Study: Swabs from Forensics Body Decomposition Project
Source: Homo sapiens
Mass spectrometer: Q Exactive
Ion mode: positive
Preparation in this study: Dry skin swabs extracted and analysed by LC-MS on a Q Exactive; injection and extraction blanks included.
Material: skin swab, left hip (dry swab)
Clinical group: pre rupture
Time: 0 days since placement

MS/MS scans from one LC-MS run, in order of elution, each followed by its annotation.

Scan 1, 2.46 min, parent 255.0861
mz = 89.060; int = 0.03 | mz = 149.023; int = 0.39; assignment = C8H5O3+ | mz = 150.027; int = 0.04 | mz = 193.049; int = 1.00; assignment = C10H9O4+ loss of C2H6O2
mz = 194.053; int = 0.14 | mz = 232.928; int = 0.02
-> Ion C12H15O6+, likely [M+H]+ of C12H14O6; structure open. Likely class: Benzene and substituted derivatives.
Candidates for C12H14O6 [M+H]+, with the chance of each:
  Bis(2-Hydroxyethyl) terephthalate, O=C(OCCO)c1ccc(C(=O)OCCO)cc1, p=0.31
  bis(2-hydroxyethyl) benzene-1,2-dicarboxylate, O=C(OCCO)c1ccccc1C(=O)OCCO, p=0.16
  other, p=0.53

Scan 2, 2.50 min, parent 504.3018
mz = 87.045; int = 0.08; assignment = C4H7O2+ | mz = 89.060; int = 1.00; assignment = C4H9O2+ | mz = 90.063; int = 0.06 | mz = 117.055; int = 0.05; assignment = C5H9O3+
mz = 133.086; int = 0.70 | mz = 134.089; int = 0.05 | mz = 177.112; int = 0.22 | mz = 205.107; int = 0.12; assignment = C9H17O5+
mz = 459.280; int = 0.10; assignment = C20H43O11+ loss of CH3NO | mz = 487.274; int = 0.05; assignment = C21H43O12+ loss of NH3
-> Ion C21H46NO12+, likely [M+NH4]+ of C21H42O12; structure open. Likely class: Carboxylic acids and derivatives.
Candidates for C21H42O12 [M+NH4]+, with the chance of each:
  O=C(O)CCOCCOCCOCCOCCOCCOCCOCCOCCOCCO, p=0.15
  COC(=O)COCCOCCOCCOCCOCCOCCOCCOCCOCCO, p=0.07
  other, p=0.78

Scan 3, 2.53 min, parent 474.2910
mz = 87.045; int = 1.00; assignment = C4H7O2+ | mz = 88.048; int = 0.05 | mz = 89.060; int = 0.22; assignment = C4H9O2+ | mz = 131.070; int = 0.03
mz = 133.086; int = 0.15 | mz = 177.112; int = 0.05 | mz = 219.122; int = 0.03 | mz = 457.264; int = 0.04
-> Ion C20H44NO11+, likely [M+NH4]+ of C20H40O11; structure open. Likely class: Organooxygen compounds.
Candidates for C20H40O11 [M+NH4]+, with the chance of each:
  CC(=O)OCCOCCOCCOCCOCCOCCOCCOCCOCCO (in silico), p=0.23
  other, p=0.77

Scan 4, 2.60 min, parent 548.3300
mz = 87.045; int = 0.11; assignment = C4H7O2+ | mz = 89.060; int = 1.00; assignment = C4H9O2+ | mz = 90.063; int = 0.05 | mz = 117.055; int = 0.06; assignment = C5H9O3+
mz = 133.086; int = 0.70 | mz = 134.089; int = 0.05 | mz = 177.112; int = 0.21 | mz = 205.107; int = 0.13; assignment = C9H17O5+
mz = 503.306; int = 0.06; assignment = C22H47O12+ loss of CH3NO | mz = 531.301; int = 0.04; assignment = C23H47O13+ loss of NH3
-> Ion C23H50NO13+, likely [M+NH4]+ of C23H46O13; structure open. Likely class: Carboxylic acids and derivatives.
Candidates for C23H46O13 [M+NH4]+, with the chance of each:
  O=C(O)CCOCCOCCOCCOCCOCCOCCOCCOCCOCCOCCO, p=0.20
  COC(=O)COCCOCCOCCOCCOCCOCCOCCOCCOCCOCCO, p=0.12
  O=COCCOCCOCCOCCOCCOCCOCCOCCOCCOCCOCCO (in silico), p=0.11
  other, p=0.57

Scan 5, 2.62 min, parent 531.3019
mz = 87.045; int = 0.56; assignment = C4H7O2+ | mz = 89.060; int = 1.00; assignment = C4H9O2+ | mz = 99.046; int = 0.05 | mz = 103.039; int = 0.17; assignment = C4H7O3+
mz = 117.056; int = 0.05 | mz = 131.070; int = 0.09; assignment = C6H11O3+ | mz = 133.086; int = 0.63 | mz = 175.096; int = 0.05; assignment = C8H15O4+
mz = 177.112; int = 0.13 | mz = 269.121; int = 0.06
-> Ion C23H47O13+, likely [M+H]+ of C23H46O13; structure open.
Candidates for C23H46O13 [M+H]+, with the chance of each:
  O=C(O)CCOCCOCCOCCOCCOCCOCCOCCOCCOCCOCCO, p=0.23
  COC(=O)COCCOCCOCCOCCOCCOCCOCCOCCOCCOCCO, p=0.22
  other, p=0.55

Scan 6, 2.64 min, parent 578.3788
mz = 81.034; int = 0.07; assignment = C5H5O+ | mz = 83.050; int = 0.07; assignment = C5H7O+ | mz = 87.045; int = 0.32; assignment = C4H7O2+ | mz = 89.060; int = 1.00; assignment = C4H9O2+
mz = 103.076; int = 0.87; assignment = C5H11O2+ | mz = 131.070; int = 0.07; assignment = C6H11O3+ | mz = 133.086; int = 0.76 | mz = 147.102; int = 0.34; assignment = C7H15O3+
mz = 177.112; int = 0.21 | mz = 561.350; int = 0.07; assignment = C25H53O13+ loss of NH3
-> Ion C25H56NO13+, likely [M+NH4]+ of C25H52O13; structure open. Likely class: Organooxygen compounds.
Candidates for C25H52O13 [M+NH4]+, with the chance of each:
  COCCOCCOCCOCCOCCOCCOCCOCCOCCOCCOCCOCCO, p=0.30
  OCCOCCOCCOCCOCCOCCCOCCOCCOCCOCCOCCOCCO (in silico), p=0.03
  other, p=0.67

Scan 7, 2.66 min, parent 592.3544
mz = 87.045; int = 0.12; assignment = C4H7O2+ | mz = 89.060; int = 1.00; assignment = C4H9O2+ | mz = 90.063; int = 0.05 | mz = 117.055; int = 0.05; assignment = C5H9O3+
mz = 131.070; int = 0.04 | mz = 133.086; int = 0.68 | mz = 134.089; int = 0.05 | mz = 177.112; int = 0.21
mz = 205.107; int = 0.14; assignment = C9H17O5+ | mz = 547.332; int = 0.04
-> Ion C25H54NO14+, likely [M+NH4]+ of C25H50O14; structure open. Likely class: Carboxylic acids and derivatives.
Candidates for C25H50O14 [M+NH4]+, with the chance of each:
  O=C(O)CCOCCOCCOCCOCCOCCOCCOCCOCCOCCOCCOCCO, p=0.13
  O=COCCOCCOCCOCCOCCOCCOCCOCCOCCOCCOCCOCCO (in silico), p=0.12
  COC(=O)COCCOCCOCCOCCOCCOCCOCCOCCOCCOCCOCCO, p=0.09
  other, p=0.66

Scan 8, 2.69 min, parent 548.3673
mz = 87.045; int = 0.46; assignment = C4H7O2+ | mz = 89.060; int = 1.00; assignment = C4H9O2+ | mz = 90.063; int = 0.05 | mz = 115.076; int = 0.04; assignment = C6H11O2+
mz = 131.070; int = 0.11; assignment = C6H11O3+ | mz = 133.086; int = 0.64 | mz = 134.089; int = 0.05 | mz = 175.096; int = 0.09; assignment = C8H15O4+
mz = 177.112; int = 0.19 | mz = 459.279; int = 0.05; assignment = C20H43O11+ loss of C4H11NO
-> Ion C24H54NO12+, likely [M+NH4]+ of C24H50O12; structure open. Likely class: Organooxygen compounds.
Candidates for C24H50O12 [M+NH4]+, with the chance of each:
  CCOCCOCCOCCOCCOCCOCCOCCOCCOCCOCCOCCO (in silico), p=0.13
  other, p=0.87

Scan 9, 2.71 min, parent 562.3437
mz = 87.045; int = 1.00; assignment = C4H7O2+ | mz = 88.048; int = 0.05 | mz = 89.060; int = 0.30; assignment = C4H9O2+ | mz = 103.039; int = 0.04
mz = 131.070; int = 0.04; assignment = C6H11O3+ | mz = 133.086; int = 0.21 | mz = 177.112; int = 0.06 | mz = 219.123; int = 0.04
-> Ion C24H52NO13+, likely [M+NH4]+ of C24H48O13; structure open. Likely class: Organooxygen compounds.
Candidates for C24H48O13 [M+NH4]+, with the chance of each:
  CC(=O)OCCOCCOCCOCCOCCOCCOCCOCCOCCOCCOCCO (in silico), p=0.22
  other, p=0.78

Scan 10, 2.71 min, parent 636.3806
mz = 81.034; int = 0.06; assignment = C5H5O+ | mz = 87.045; int = 0.14; assignment = C4H7O2+ | mz = 89.060; int = 1.00; assignment = C4H9O2+ | mz = 90.063; int = 0.05
mz = 117.055; int = 0.06; assignment = C5H9O3+ | mz = 131.070; int = 0.05; assignment = C6H11O3+ | mz = 133.086; int = 0.68 | mz = 134.089; int = 0.05
mz = 177.112; int = 0.21 | mz = 205.107; int = 0.15; assignment = C9H17O5+
-> Ion C27H58NO15+, likely [M+NH4]+ of C27H54O15; structure open. Likely class: Carboxylic acids and derivatives.
Candidates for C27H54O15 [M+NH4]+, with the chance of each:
  O=C(O)CCOCCOCCOCCOCCOCCOCCOCCOCCOCCOCCOCCOCCO, p=0.18
  COC(=O)COCCOCCOCCOCCOCCOCCOCCOCCOCCOCCOCCOCCO, p=0.13
  O=COCCOCCOCCOCCOCCOCCOCCOCCOCCOCCOCCOCCOCCO (in silico), p=0.05
  other, p=0.64

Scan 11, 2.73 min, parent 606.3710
mz = 81.034; int = 0.03 | mz = 83.050; int = 0.02 | mz = 87.045; int = 1.00; assignment = C4H7O2+ | mz = 88.048; int = 0.04
mz = 89.060; int = 0.34; assignment = C4H9O2+ | mz = 103.039; int = 0.03 | mz = 131.070; int = 0.05; assignment = C6H11O3+ | mz = 133.086; int = 0.23
mz = 177.112; int = 0.06 | mz = 219.122; int = 0.04
-> Ion C26H56NO14+, likely [M+NH4]+ of C26H52O14; structure open. Likely class: Carboxylic acids and derivatives.
Candidates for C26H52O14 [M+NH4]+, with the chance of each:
  CC(=O)OCCOCCOCCOCCOCCOCCOCCOCCOCCOCCOCCOCCO (in silico), p=0.23
  other, p=0.77

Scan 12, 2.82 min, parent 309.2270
mz = 80.056; int = 0.06 | mz = 89.060; int = 0.21; assignment = C4H9O2+ | mz = 99.081; int = 0.08; assignment = C6H11O+ | mz = 115.076; int = 0.09; assignment = C6H11O2+
mz = 117.091; int = 1.00; assignment = C6H13O2+ | mz = 118.096; int = 0.07 | mz = 133.086; int = 0.11 | mz = 175.133; int = 0.18; assignment = C9H19O3+
mz = 291.134; int = 0.34 | mz = 292.137; int = 0.08
-> Ion C15H33O6+, likely [M+H]+ of C15H32O6; structure open.
Candidates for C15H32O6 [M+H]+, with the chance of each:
  OCCCOCCCOCCCOCCCOCCCO, p=0.09
  PPG (5), CC(O)COC(C)COC(C)COC(C)COC(C)CO, p=0.04
  other, p=0.87

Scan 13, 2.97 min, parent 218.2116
mz = 81.070; int = 0.02; assignment = C6H9+ | mz = 87.045; int = 0.02; assignment = C4H7O2+ | mz = 88.076; int = 0.05; assignment = C4H10NO+ | mz = 95.086; int = 0.03; assignment = C7H11+
mz = 102.092; int = 0.02; assignment = C5H12NO+ | mz = 106.087; int = 0.04; assignment = C4H12NO2+ | mz = 156.175; int = 0.26; assignment = C10H22N+ loss of C2H6O2 | mz = 157.178; int = 0.03
mz = 200.201; int = 0.05; assignment = C12H26NO+ loss of H2O | mz = 218.211; int = 1.00; assignment = precursor
-> Ion formula C12H28NO2+; adduct and structure open.

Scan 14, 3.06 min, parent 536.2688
mz = 89.060; int = 0.21; assignment = C4H9O2+ | mz = 133.086; int = 0.14 | mz = 149.023; int = 0.10; assignment = C8H5O3+ | mz = 177.112; int = 0.04
mz = 193.049; int = 1.00; assignment = C10H9O4+ | mz = 194.053; int = 0.12 | mz = 237.076; int = 0.35; assignment = C12H13O5+ | mz = 238.079; int = 0.05
mz = 281.102; int = 0.05; assignment = C14H17O6+ | mz = 325.128; int = 0.03
-> Ion C24H42NO12+, likely [M+NH4]+ of C24H38O12; structure open. Likely class: Benzene and substituted derivatives.
Candidates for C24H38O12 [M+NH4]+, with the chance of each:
  O=C(OCCOCCOCCOCCO)c1ccc(C(=O)OCCOCCOCCOCCO)cc1, p=0.49
  O=C(OCCOCCOCCOCCO)c1ccccc1C(=O)OCCOCCOCCOCCO, p=0.11
  other, p=0.40

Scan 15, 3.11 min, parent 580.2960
mz = 89.060; int = 0.25; assignment = C4H9O2+ | mz = 133.086; int = 0.16 | mz = 149.023; int = 0.12; assignment = C8H5O3+ | mz = 177.112; int = 0.04
mz = 193.049; int = 1.00; assignment = C10H9O4+ | mz = 194.053; int = 0.13 | mz = 237.076; int = 0.48; assignment = C12H13O5+ | mz = 238.079; int = 0.07
mz = 281.102; int = 0.06; assignment = C14H17O6+ | mz = 325.128; int = 0.03
-> Ion C26H46NO13+, likely [M+NH4]+ of C26H42O13; structure open.

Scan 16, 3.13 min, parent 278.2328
mz = 86.061; int = 0.04; assignment = C4H8NO+ | mz = 88.076; int = 0.05; assignment = C4H10NO+ | mz = 104.071; int = 0.03; assignment = C4H10NO2+ | mz = 132.102; int = 0.02; assignment = C6H14NO2+
mz = 166.107; int = 0.04; assignment = C6H16NO4+ | mz = 186.185; int = 0.31; assignment = C11H24NO+ loss of C3H8O3 | mz = 187.189; int = 0.05 | mz = 230.211; int = 0.12; assignment = C13H28NO2+ loss of CH4O2
mz = 231.215; int = 0.02 | mz = 278.232; int = 1.00; assignment = precursor
-> Ion C14H32NO4+, likely [M+H]+ of C14H31NO4; structure open. Likely class: Organonitrogen compounds.
Candidates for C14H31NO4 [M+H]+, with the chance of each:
  CCCCCCCC[N+]([O-])(CCO)CCOCCO (in silico), p=0.18
  3-[2,3-dihydroxypropyl(octyl)amino]propane-1,2-diol, CCCCCCCCN(CC(O)CO)CC(O)CO, p=0.04
  other, p=0.78

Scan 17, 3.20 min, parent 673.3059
mz = 79.055; int = 0.18; assignment = C6H7+ | mz = 81.034; int = 0.25; assignment = C5H5O+ | mz = 83.050; int = 0.16; assignment = C5H7O+ | mz = 89.060; int = 0.09; assignment = C4H9O2+
mz = 91.055; int = 0.12; assignment = C7H7+ | mz = 93.070; int = 0.09; assignment = C7H9+ | mz = 95.050; int = 0.12; assignment = C6H7O+ | mz = 105.070; int = 0.11; assignment = C8H9+
mz = 131.086; int = 0.11; assignment = C10H11+ | mz = 673.303; int = 1.00; assignment = precursor
-> Ion C30H50NaO15+, likely [M+Na]+ of C30H50O15; structure open. Likely class: Benzene and substituted derivatives. This ion alone may not settle the call.

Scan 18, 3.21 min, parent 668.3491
mz = 79.055; int = 0.06; assignment = C6H7+ | mz = 81.034; int = 0.09; assignment = C5H5O+ | mz = 89.060; int = 0.33; assignment = C4H9O2+ | mz = 133.086; int = 0.21
mz = 149.023; int = 0.14; assignment = C8H5O3+ | mz = 193.049; int = 1.00; assignment = C10H9O4+ | mz = 194.053; int = 0.12 | mz = 237.075; int = 0.63; assignment = C12H13O5+
mz = 238.079; int = 0.09 | mz = 281.102; int = 0.08; assignment = C14H17O6+
-> Ion C30H54NO15+, likely [M+NH4]+ of C30H50O15; structure open. Likely class: Benzene and substituted derivatives.

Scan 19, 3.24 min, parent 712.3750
mz = 79.055; int = 0.09; assignment = C6H7+ | mz = 81.034; int = 0.14; assignment = C5H5O+ | mz = 89.060; int = 0.39; assignment = C4H9O2+ | mz = 133.086; int = 0.25
mz = 149.023; int = 0.15; assignment = C8H5O3+ | mz = 193.049; int = 1.00; assignment = C10H9O4+ | mz = 194.053; int = 0.11 | mz = 237.075; int = 0.73; assignment = C12H13O5+
mz = 238.079; int = 0.10 | mz = 281.102; int = 0.10; assignment = C14H17O6+
-> Ion C32H58NO16+, likely [M+NH4]+ of C32H54O16; structure open.
Candidates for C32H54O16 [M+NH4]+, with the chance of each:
  O=C(OCCOCCOCCOCCOCCOCCO)c1ccccc1C(=O)OCCOCCOCCOCCOCCOCCO (in silico), p=0.09
  O=C(OCCOCCOCCOCCOCCOCCO)c1ccc(C(=O)OCCOCCOCCOCCOCCOCCO)cc1 (in silico), p=0.03
  other, p=0.88

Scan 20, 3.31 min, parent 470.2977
mz = 87.045; int = 0.08; assignment = C4H7O2+ | mz = 89.060; int = 0.23; assignment = C4H9O2+ | mz = 125.098; int = 0.04 | mz = 133.086; int = 0.13
mz = 177.112; int = 0.04 | mz = 215.128; int = 1.00; assignment = C11H19O4+ | mz = 216.131; int = 0.14 | mz = 259.154; int = 0.11
mz = 303.180; int = 0.07 | mz = 435.259; int = 0.11; assignment = C21H39O9+ loss of H2O + NH3
-> Ion C21H44NO10+, likely [M+NH4]+ of C21H40O10; structure open.
Candidates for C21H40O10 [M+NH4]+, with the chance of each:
  O=C(O)CCCCCCCC(=O)OCCOCCOCCOCCOCCOCCO (in silico), p=0.19
  other, p=0.81

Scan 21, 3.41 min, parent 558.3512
mz = 87.045; int = 0.10; assignment = C4H7O2+ | mz = 89.060; int = 0.37; assignment = C4H9O2+ | mz = 133.086; int = 0.23 | mz = 159.116; int = 0.06; assignment = C12H15+
mz = 177.112; int = 0.07 | mz = 215.128; int = 1.00; assignment = C11H19O4+ | mz = 216.131; int = 0.14 | mz = 259.154; int = 0.14; assignment = C13H23O5+
mz = 303.180; int = 0.13; assignment = C15H27O6+ | mz = 523.310; int = 0.06; assignment = C25H47O11+ loss of H2O + NH3
-> Ion C25H52NO12+, likely [M+NH4]+ of C25H48O12; structure open.
Candidates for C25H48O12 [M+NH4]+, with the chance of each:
  O=C(O)CCCCCCCC(=O)OCCOCCOCCOCCOCCOCCOCCOCCO (in silico), p=0.13
  O=C(CCCCCCCC(=O)OCCOCCOCCOCCO)OCCOCCOCCOCCO (in silico), p=0.09
  other, p=0.78

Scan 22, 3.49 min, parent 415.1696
mz = 137.060; int = 0.04; assignment = C8H9O2+ | mz = 150.037; int = 0.07; assignment = C8H8NS+ | mz = 178.032; int = 1.00; assignment = C9H8NOS+ | mz = 179.035; int = 0.11
mz = 180.027; int = 0.03 | mz = 310.089; int = 0.05; assignment = C18H16NO2S+ | mz = 312.105; int = 0.03; assignment = C18H18NO2S+ | mz = 370.110; int = 0.04; assignment = C20H20NO4S+ loss of C2H7N
mz = 415.168; int = 0.15; assignment = precursor
-> Putatively Diltiazem (C22H26N2O4S, [M+H]+): COc1ccc(C2Sc3ccccc3N(CCN(C)C)C(=O)C2OC(C)=O)cc1. Belongs to Benzothiazepines.

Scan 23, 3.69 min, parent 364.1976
mz = 93.070; int = 0.16; assignment = C7H9+ | mz = 101.060; int = 0.11; assignment = C5H9O2+ | mz = 105.071; int = 0.11 | mz = 107.086; int = 1.00; assignment = C8H11+
mz = 121.101; int = 0.55; assignment = C9H13+ | mz = 149.096; int = 0.94; assignment = C10H13O+ | mz = 150.100; int = 0.13 | mz = 167.107; int = 0.72; assignment = C10H15O2+
mz = 227.128; int = 0.78; assignment = C12H19O4+ | mz = 228.131; int = 0.14
-> Ion C16H30NO8+, likely [M+NH4]+ of C16H26O8; structure open. Likely class: Carboxylic acids and derivatives.

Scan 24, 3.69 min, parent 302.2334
mz = 87.045; int = 1.00; assignment = C4H7O2+ | mz = 107.086; int = 0.12; assignment = C8H11+ | mz = 121.101; int = 0.10; assignment = C9H13+ | mz = 149.096; int = 0.06; assignment = C10H13O+
mz = 156.175; int = 0.06; assignment = C10H22N+ | mz = 167.107; int = 0.15 | mz = 185.117; int = 0.09; assignment = C10H17O3+ | mz = 227.128; int = 0.18
mz = 242.211; int = 0.27; assignment = C14H28NO2+ loss of C2H4O2 | mz = 302.232; int = 0.62; assignment = precursor
-> Ion formula C16H32NO4+; adduct and structure open.

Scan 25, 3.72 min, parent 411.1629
mz = 89.060; int = 0.11; assignment = C4H9O2+ | mz = 107.087; int = 0.11 | mz = 131.086; int = 0.09; assignment = C10H11+ | mz = 133.103; int = 0.10
mz = 149.096; int = 0.37; assignment = C10H13O+ | mz = 291.121; int = 0.39; assignment = C14H20NaO5+ | mz = 351.141; int = 0.68; assignment = C16H24NaO7+ loss of C2H4O2 | mz = 352.144; int = 0.17
mz = 353.156; int = 0.11; assignment = C16H26NaO7+ loss of C2H2O2 | mz = 411.161; int = 1.00; assignment = precursor
-> Ion C18H28NaO9+, likely [M+Na]+ of C18H28O9; structure open.

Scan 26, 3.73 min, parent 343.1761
mz = 93.070; int = 0.25; assignment = C7H9+ | mz = 105.070; int = 0.36; assignment = C8H9+ | mz = 119.086; int = 0.17; assignment = C9H11+ | mz = 121.101; int = 0.27; assignment = C9H13+
mz = 145.101; int = 0.47; assignment = C11H13+ | mz = 155.070; int = 0.15; assignment = C8H11O3+ | mz = 163.112; int = 1.00; assignment = C11H15O+ | mz = 164.115; int = 0.16
mz = 223.133; int = 0.58; assignment = C13H19O3+ | mz = 283.154; int = 0.32; assignment = C15H23O5+ loss of C2H4O2
-> Ion C17H27O7+, likely [M+H]+ of C17H26O7; structure open. Likely class: Carboxylic acids and derivatives.

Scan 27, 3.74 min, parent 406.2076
mz = 81.034; int = 0.28; assignment = C5H5O+ | mz = 107.086; int = 0.12; assignment = C8H11+ | mz = 131.086; int = 0.22; assignment = C10H11+ | mz = 133.101; int = 0.12
mz = 149.096; int = 0.91; assignment = C10H13O+ | mz = 150.099; int = 0.12 | mz = 167.106; int = 0.09; assignment = C10H15O2+ | mz = 209.117; int = 1.00; assignment = C12H17O3+
mz = 210.121; int = 0.18 | mz = 269.138; int = 0.11; assignment = C14H21O5+
-> Ion C18H32NO9+, likely [M+NH4]+ of C18H28O9; structure open.

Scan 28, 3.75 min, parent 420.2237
mz = 93.070; int = 0.14; assignment = C7H9+ | mz = 105.070; int = 0.18; assignment = C8H9+ | mz = 121.101; int = 0.22; assignment = C9H13+ | mz = 145.101; int = 0.37; assignment = C11H13+
mz = 163.112; int = 0.92; assignment = C11H15O+ | mz = 164.115; int = 0.13 | mz = 223.133; int = 0.67; assignment = C13H19O3+ | mz = 224.136; int = 0.12
mz = 283.154; int = 1.00; assignment = C15H23O5+ | mz = 284.157; int = 0.21
-> Ion C19H34NO9+, likely [M+NH4]+ of C19H30O9; structure open.
Candidates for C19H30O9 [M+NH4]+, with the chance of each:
  CC(=O)OCC(OC(C)=O)C(OC(C)=O)C1OC(C)(C)CC(OC(C)=O)C1C, p=0.07
  CCC(OC(C)=O)C(C)C1OC(OC(C)=O)(C(=O)OC)CC(OC(C)=O)C1C, p=0.03
  other, p=0.90

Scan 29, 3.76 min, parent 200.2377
mz = 85.102; int = 0.01; assignment = C6H13+ | mz = 116.143; int = 0.08; assignment = C7H18N+ loss of C6H12 | mz = 117.147; int = 0.01 | mz = 184.206; int = 0.01; assignment = C12H26N+ loss of CH4
mz = 200.237; int = 1.00; assignment = precursor
-> Ion formula C13H30N+; adduct and structure open. Likely class: Organonitrogen compounds.

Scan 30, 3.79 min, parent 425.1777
mz = 83.050; int = 0.16; assignment = C5H7O+ | mz = 105.070; int = 0.13; assignment = C8H9+ | mz = 121.101; int = 0.15; assignment = C9H13+ | mz = 163.112; int = 0.19; assignment = C11H15O+
mz = 165.127; int = 0.12; assignment = C11H17O+ | mz = 305.136; int = 0.49; assignment = C15H22NaO5+ | mz = 365.156; int = 0.71; assignment = C17H26NaO7+ loss of C2H4O2 | mz = 366.160; int = 0.16
mz = 367.172; int = 0.38; assignment = C17H28NaO7+ loss of C2H2O2 | mz = 425.177; int = 1.00; assignment = precursor
-> Ion C19H30NaO9+, likely [M+Na]+ of C19H30O9; structure open.
Candidates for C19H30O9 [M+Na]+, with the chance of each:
  CCC(OC(C)=O)C(C)C1OC(OC(C)=O)(C(=O)OC)CC(OC(C)=O)C1C, p=0.07
  CC(=O)OCC(OC(C)=O)C(OC(C)=O)C1OC(C)(C)CC(OC(C)=O)C1C, p=0.05
  CCC(OC(C)=O)C(OC(C)=O)C1OC(C)(C(=O)OC)CC(OC(C)=O)C1C, p=0.04
  CCC(OC(C)=O)C(OC(C)=O)C1OC(OC(C)=O)(C(=O)OC)CC(C)C1C, p=0.04
  other, p=0.80

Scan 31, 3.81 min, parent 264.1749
mz = 91.055; int = 0.65; assignment = C7H7+ | mz = 105.070; int = 0.58; assignment = C8H9+ | mz = 117.070; int = 0.48; assignment = C9H9+ | mz = 155.086; int = 0.17; assignment = C12H11+
mz = 191.085; int = 0.25; assignment = C15H11+ loss of C4H11N | mz = 205.101; int = 0.11; assignment = C16H13+ loss of C3H9N | mz = 218.109; int = 0.13; assignment = C17H14+• | mz = 233.132; int = 0.94; assignment = C18H17+ loss of CH5N
mz = 234.136; int = 0.22 | mz = 264.174; int = 1.00; assignment = precursor
-> Ion formula C19H22N+; adduct and structure open. Likely class: Dibenzocycloheptenes.

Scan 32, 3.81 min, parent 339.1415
mz = 83.050; int = 0.05; assignment = C5H7O+ | mz = 137.096; int = 0.10; assignment = C9H13O+ | mz = 219.099; int = 0.38; assignment = C11H16NaO3+ | mz = 220.102; int = 0.06
mz = 228.084; int = 0.03 | mz = 253.165; int = 0.03 | mz = 254.172; int = 0.13 | mz = 279.120; int = 1.00; assignment = C13H20NaO5+ loss of C2H4O2
mz = 280.124; int = 0.17 | mz = 339.140; int = 0.40; assignment = precursor
-> Ion C15H24NaO7+, likely [M+Na]+ of C15H24O7; structure open.
Candidates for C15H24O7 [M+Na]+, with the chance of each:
  CC(=O)OCC(OC(C)=O)C1(C)CCC(C(C)OC(C)=O)O1, p=0.09
  CC(=O)OC(C)C1OC(OC(C)=O)C(OC(C)=O)C(C)C1C, p=0.08
  CC(=O)OCC1CC(C)C(OC(C)=O)C(OC(C)=O)C(C)O1, p=0.07
  CCC1OC(COC(C)=O)C(OC(C)=O)C(C)C1OC(C)=O, p=0.04
  other, p=0.72

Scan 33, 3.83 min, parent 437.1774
mz = 89.060; int = 0.09; assignment = C4H9O2+ | mz = 117.070; int = 0.14; assignment = C9H9+ | mz = 119.086; int = 0.19; assignment = C9H11+ | mz = 133.101; int = 0.19
mz = 179.107; int = 0.16; assignment = C11H15O2+ | mz = 317.136; int = 0.14; assignment = C16H22NaO5+ | mz = 377.157; int = 0.53; assignment = C18H26NaO7+ loss of C2H4O2 | mz = 378.160; int = 0.14
mz = 433.044; int = 0.17 | mz = 437.178; int = 1.00; assignment = precursor
-> Ion C20H30NaO9+, likely [M+Na]+ of C20H30O9; structure open.

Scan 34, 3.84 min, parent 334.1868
mz = 81.034; int = 0.03 | mz = 83.050; int = 0.23; assignment = C5H7O+ | mz = 95.086; int = 0.03 | mz = 109.101; int = 0.06; assignment = C8H13+
mz = 137.096; int = 1.00; assignment = C9H13O+ | mz = 138.099; int = 0.12 | mz = 197.117; int = 0.12; assignment = C11H17O3+ | mz = 228.233; int = 0.03
mz = 272.258; int = 0.02 | mz = 317.186; int = 0.07
-> Ion C15H28NO7+, likely [M+NH4]+ of C15H24O7; structure open.
Candidates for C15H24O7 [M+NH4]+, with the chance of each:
  (3,4-diacetyloxy-6-propan-2-yloxan-2-yl)methyl acetate, CC(=O)OCC1OC(C(C)C)CC(OC(C)=O)C1OC(C)=O, p=0.12
  CC(=O)OC1OC(C(C)C)C(C)C(OC(C)=O)C1OC(C)=O, p=0.10
  CC(=O)OC1C(C)OC(C(C)C)C(OC(C)=O)C1OC(C)=O, p=0.07
  [(3R,4S,5S,6S)-4,5-diacetyloxy-6-butyloxan-3-yl] acetate, CCCCC1OCC(OC(C)=O)C(OC(C)=O)C1OC(C)=O, p=0.05
  other, p=0.66

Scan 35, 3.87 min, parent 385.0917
mz = 149.023; int = 0.24; assignment = C8H5O3+ | mz = 193.049; int = 0.59; assignment = C10H9O4+ | mz = 194.053; int = 0.07 | mz = 237.075; int = 0.06; assignment = C12H13O5+
mz = 297.039; int = 0.04; assignment = C16H9O6+ loss of C4H8O2 | mz = 313.070; int = 0.05; assignment = C17H13O6+ loss of C3H4O2 | mz = 341.065; int = 0.18; assignment = C18H13O7+ loss of C2H4O | mz = 342.068; int = 0.04
mz = 359.076; int = 0.09; assignment = C18H15O8+ loss of C2H2 | mz = 385.091; int = 1.00; assignment = precursor
-> Ion formula C20H17O8+; adduct and structure open.

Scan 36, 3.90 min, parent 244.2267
mz = 86.061; int = 0.06; assignment = C4H8NO+ | mz = 88.076; int = 0.03 | mz = 100.076; int = 0.15; assignment = C5H10NO+ | mz = 118.086; int = 0.03
mz = 184.206; int = 0.10; assignment = C12H26N+ loss of C2H4O2 | mz = 198.222; int = 0.07; assignment = C13H28N+ loss of CH2O2 | mz = 226.180; int = 0.04 | mz = 226.216; int = 1.00; assignment = C14H28NO+ loss of H2O
mz = 227.220; int = 0.21 | mz = 244.227; int = 0.58; assignment = precursor
-> Ion C14H30NO2+, likely [M+H]+ of C14H29NO2; structure open.

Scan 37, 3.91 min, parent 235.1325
mz = 91.055; int = 0.37; assignment = C7H7+ | mz = 105.070; int = 0.54; assignment = C8H9+ | mz = 117.071; int = 0.36 | mz = 129.070; int = 0.32; assignment = C10H9+
mz = 131.087; int = 0.54 | mz = 133.101; int = 0.72 | mz = 142.078; int = 0.51; assignment = C11H10+• | mz = 175.112; int = 1.00; assignment = C12H15O+ loss of C2H4O2
mz = 193.052; int = 0.44 | mz = 235.133; int = 0.80; assignment = precursor
-> Ion formula C14H19O3+; adduct and structure open. May be an in-source fragment.

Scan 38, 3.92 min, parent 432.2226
mz = 117.070; int = 0.04; assignment = C9H9+ | mz = 119.086; int = 0.05; assignment = C9H11+ | mz = 131.085; int = 0.06; assignment = C10H11+ | mz = 133.101; int = 0.09
mz = 157.101; int = 0.04; assignment = C12H13+ | mz = 175.112; int = 0.33; assignment = C12H15O+ | mz = 176.115; int = 0.06 | mz = 235.133; int = 1.00; assignment = C14H19O3+
mz = 236.136; int = 0.19 | mz = 295.154; int = 0.11; assignment = C16H23O5+
-> Ion C20H34NO9+, likely [M+NH4]+ of C20H30O9; structure open. Likely class: Carboxylic acids and derivatives.
